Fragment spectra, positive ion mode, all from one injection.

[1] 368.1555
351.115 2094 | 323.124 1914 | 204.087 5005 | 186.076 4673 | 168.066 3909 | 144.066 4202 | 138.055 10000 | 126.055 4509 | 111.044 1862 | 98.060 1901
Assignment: C14H26NO10+; most likely C14H25NO10 as [M+H]+. No structure assigned. Estimated probability 0.97. It comes off at 48 s.
Assigned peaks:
- 98.060: C5H8NO+
- 111.044: C6H7O2+
- 126.055: C6H8NO2+
- 138.055: C7H8NO2+
- 144.066: C6H10NO3+
- 168.066: C8H10NO3+
- 186.076: C8H12NO4+ loss of C6H14O6
- 204.087: C8H14NO5+ loss of C6H12O5

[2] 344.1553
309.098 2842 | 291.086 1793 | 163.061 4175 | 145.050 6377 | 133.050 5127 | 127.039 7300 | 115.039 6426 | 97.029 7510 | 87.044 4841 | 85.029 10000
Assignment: C12H26NO10+; most likely C12H22O10 as [M+NH4]+. No structure assigned. Likely class: Organooxygen compounds. Estimated probability 0.95. It comes off at 48 s.
Assigned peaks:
- 85.029: C4H5O2+
- 87.044: C4H7O2+
- 97.029: C5H5O2+
- 115.039: C5H7O3+
- 127.039: C6H7O3+
- 133.050: C5H9O4+
- 145.050: C6H9O4+ loss of C6H17NO6
- 163.061: C6H11O5+ loss of C6H15NO5

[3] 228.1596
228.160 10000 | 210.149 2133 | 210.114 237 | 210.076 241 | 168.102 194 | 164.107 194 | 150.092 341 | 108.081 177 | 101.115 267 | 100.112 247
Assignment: Ion formula C12H22NO3+; adduct and structure open. Estimated probability 0.97. It comes off at 59 s.
Assigned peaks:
- 100.112: C6H14N+ loss of C6H8O3
- 108.081: C7H10N+ loss of C5H12O3
- 150.092: C9H12NO+ loss of C3H10O2
- 164.107: C10H14NO+ loss of C2H8O2
- 168.102: C9H14NO2+ loss of C3H8O
- 210.149: C12H20NO2+ loss of H2O
- 228.160: precursor

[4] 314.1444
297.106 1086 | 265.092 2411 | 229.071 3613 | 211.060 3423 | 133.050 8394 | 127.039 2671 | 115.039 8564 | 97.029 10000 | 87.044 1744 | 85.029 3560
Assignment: C11H24NO9+; most likely C11H20O9 as [M+NH4]+. No structure assigned. Likely class: Organooxygen compounds. Estimated probability 0.96. It comes off at 59 s.
Assigned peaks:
- 85.029: C4H5O2+
- 87.044: C4H7O2+
- 97.029: C5H5O2+
- 115.039: C5H7O3+ loss of C6H17NO6
- 127.039: C6H7O3+ loss of C5H17NO6
- 133.050: C5H9O4+ loss of C6H15NO5
- 211.060: C10H11O5+ loss of CH13NO4
- 229.071: C10H13O6+ loss of CH11NO3
- 265.092: C10H17O8+ loss of CH7NO

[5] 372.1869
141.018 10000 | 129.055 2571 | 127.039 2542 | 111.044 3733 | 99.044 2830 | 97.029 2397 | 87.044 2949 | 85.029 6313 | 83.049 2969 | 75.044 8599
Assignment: C14H30NO10+; most likely C14H26O10 as [M+NH4]+. No structure assigned. Likely class: Organooxygen compounds. Estimated probability 0.95. It comes off at 61 s.
Assigned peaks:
- 75.044: C3H7O2+
- 83.049: C5H7O+
- 85.029: C4H5O2+
- 87.044: C4H7O2+
- 97.029: C5H5O2+
- 99.044: C5H7O2+
- 111.044: C6H7O2+
- 127.039: C6H7O3+
- 129.055: C6H9O3+
- 141.018: C6H5O4+

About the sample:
Source given for the study: Ocean Environmental Samples
Instrument: Q Exactive
Study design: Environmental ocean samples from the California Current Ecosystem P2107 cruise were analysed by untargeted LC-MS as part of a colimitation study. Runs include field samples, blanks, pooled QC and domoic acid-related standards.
Method: Q Exactive
Title: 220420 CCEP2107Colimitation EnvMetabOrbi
